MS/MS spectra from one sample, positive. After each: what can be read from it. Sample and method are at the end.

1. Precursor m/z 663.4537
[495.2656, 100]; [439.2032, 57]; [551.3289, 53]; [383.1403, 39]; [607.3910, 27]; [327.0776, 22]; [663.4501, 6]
[M+H]+ of Tris(2,4-di-tert-butylphenyl)phosphate (C42H63O4P); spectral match. CC(C)(C)c1ccc(OP(=O)(Oc2ccc(C(C)(C)C)cc2C(C)(C)C)Oc2ccc(C(C)(C)C)cc2C(C)(C)C)c(C(C)(C)C)c1. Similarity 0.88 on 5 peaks. Eluted at 10.9 min.
Assigned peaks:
663.4501: C42H64O4P+ (precursor)
607.3910: C38H56O4P+
551.3289: C34H48O4P+
495.2656: C30H40O4P+
439.2032: C26H32O4P+
383.1403: C22H24O4P+

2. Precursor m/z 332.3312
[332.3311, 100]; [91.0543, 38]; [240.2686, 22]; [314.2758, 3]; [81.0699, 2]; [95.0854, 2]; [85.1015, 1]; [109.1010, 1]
The ion is C23H42N+. Estimated probability 1.00. Eluted at 10.6 min.
Assigned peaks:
332.3311: C23H42N+ (precursor)
240.2686: C16H34N+
95.0854: C7H11+
91.0543: C7H7+
81.0699: C6H9+

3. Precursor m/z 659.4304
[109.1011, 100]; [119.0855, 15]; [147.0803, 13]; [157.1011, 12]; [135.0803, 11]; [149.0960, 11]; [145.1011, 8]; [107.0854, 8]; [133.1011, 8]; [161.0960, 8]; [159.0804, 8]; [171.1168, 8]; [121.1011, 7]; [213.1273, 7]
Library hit: Fucoxanthin; C42H58O6; [M+H]+; CC(=O)OC1CC(C)(C)C(=C=CC(C)=CC=CC(C)=CC=CC=C(C)C=CC=C(C)C(=O)CC23OC2(C)CC(O)CC3(C)C)C(C)(O)C1. Eluted at 11.0 min.
Assigned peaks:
213.1273: C15H17O+
171.1168: C13H15+
161.0960: C11H13O+
159.0804: C11H11O+
157.1011: C12H13+
149.0960: C10H13O+
147.0803: C10H11O+
145.1011: C11H13+
135.0803: C9H11O+
119.0855: C9H11+
109.1011: C8H13+
107.0854: C8H11+

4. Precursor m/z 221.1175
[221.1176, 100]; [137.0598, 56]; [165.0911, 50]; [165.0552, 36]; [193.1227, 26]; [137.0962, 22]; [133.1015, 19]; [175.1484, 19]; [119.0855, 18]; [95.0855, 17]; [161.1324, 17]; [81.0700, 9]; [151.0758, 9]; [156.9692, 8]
The ion is C13H17O3+. Estimated probability 1.00. Eluted at 10.2 min.
Assigned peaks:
221.1176: C13H17O3+ (precursor)
193.1227: C12H17O2+
165.0911: C10H13O2+
165.0552: C9H9O3+
151.0758: C9H11O2+
137.0962: C9H13O+
137.0598: C8H9O2+
119.0855: C9H11+
95.0855: C7H11+
81.0700: C6H9+

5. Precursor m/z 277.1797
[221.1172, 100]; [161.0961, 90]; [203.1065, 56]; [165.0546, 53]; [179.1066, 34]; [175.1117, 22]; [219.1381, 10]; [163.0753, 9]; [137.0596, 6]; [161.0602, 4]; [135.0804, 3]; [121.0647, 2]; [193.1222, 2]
The ion is C17H25O3+. Estimated probability 1.00. Eluted at 10.4 min.
Assigned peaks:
221.1172: C13H17O3+
219.1381: C14H19O2+
203.1065: C13H15O2+
179.1066: C11H15O2+
175.1117: C12H15O+
165.0546: C9H9O3+
163.0753: C10H11O2+
161.0961: C11H13O+
137.0596: C8H9O2+

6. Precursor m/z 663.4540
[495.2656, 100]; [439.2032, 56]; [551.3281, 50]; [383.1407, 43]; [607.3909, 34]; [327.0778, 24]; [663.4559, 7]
Putatively Tris(2,4-di-tert-butylphenyl)phosphate (C42H63O4P, [M+H]+): CC(C)(C)c1ccc(OP(=O)(Oc2ccc(C(C)(C)C)cc2C(C)(C)C)Oc2ccc(C(C)(C)C)cc2C(C)(C)C)c(C(C)(C)C)c1. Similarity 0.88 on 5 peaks. Eluted at 11.0 min.
Assigned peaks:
663.4559: C42H64O4P+ (precursor)
607.3909: C38H56O4P+
551.3281: C34H48O4P+
495.2656: C30H40O4P+
439.2032: C26H32O4P+
383.1407: C22H24O4P+

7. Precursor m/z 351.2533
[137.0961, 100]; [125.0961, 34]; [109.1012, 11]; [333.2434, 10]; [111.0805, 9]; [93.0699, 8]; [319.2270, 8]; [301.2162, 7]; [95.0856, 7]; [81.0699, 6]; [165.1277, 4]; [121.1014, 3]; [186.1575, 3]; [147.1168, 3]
The ion is C21H35O4+. Estimated probability 1.00. Eluted at 10.8 min.
Assigned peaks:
333.2434: C21H33O3+
319.2270: C20H31O3+
301.2162: C20H29O2+
165.1277: C11H17O+
137.0961: C9H13O+
125.0961: C8H13O+
111.0805: C7H11O+
109.1012: C8H13+
95.0856: C7H11+
93.0699: C7H9+
81.0699: C6H9+

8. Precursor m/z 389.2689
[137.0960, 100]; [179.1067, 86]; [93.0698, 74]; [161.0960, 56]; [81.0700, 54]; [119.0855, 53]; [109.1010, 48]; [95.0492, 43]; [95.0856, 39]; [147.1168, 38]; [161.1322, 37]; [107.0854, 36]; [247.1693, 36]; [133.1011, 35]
The ion is C24H37O4+. Estimated probability 1.00. Eluted at 10.7 min.
Assigned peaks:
247.1693: C16H23O2+
179.1067: C11H15O2+
161.1322: C12H17+
161.0960: C11H13O+
147.1168: C11H15+
137.0960: C9H13O+
119.0855: C9H11+
109.1010: C8H13+
107.0854: C8H11+
95.0856: C7H11+
95.0492: C6H7O+
93.0698: C7H9+
81.0700: C6H9+

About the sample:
Source given for the study: environmental samples
Acquired on: Q Exactive
Study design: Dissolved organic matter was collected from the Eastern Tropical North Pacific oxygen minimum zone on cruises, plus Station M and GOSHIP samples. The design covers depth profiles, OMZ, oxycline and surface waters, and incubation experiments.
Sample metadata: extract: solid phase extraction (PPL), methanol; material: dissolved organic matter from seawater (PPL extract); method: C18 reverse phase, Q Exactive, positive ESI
Study: Lab ETNP 2017 and 2018
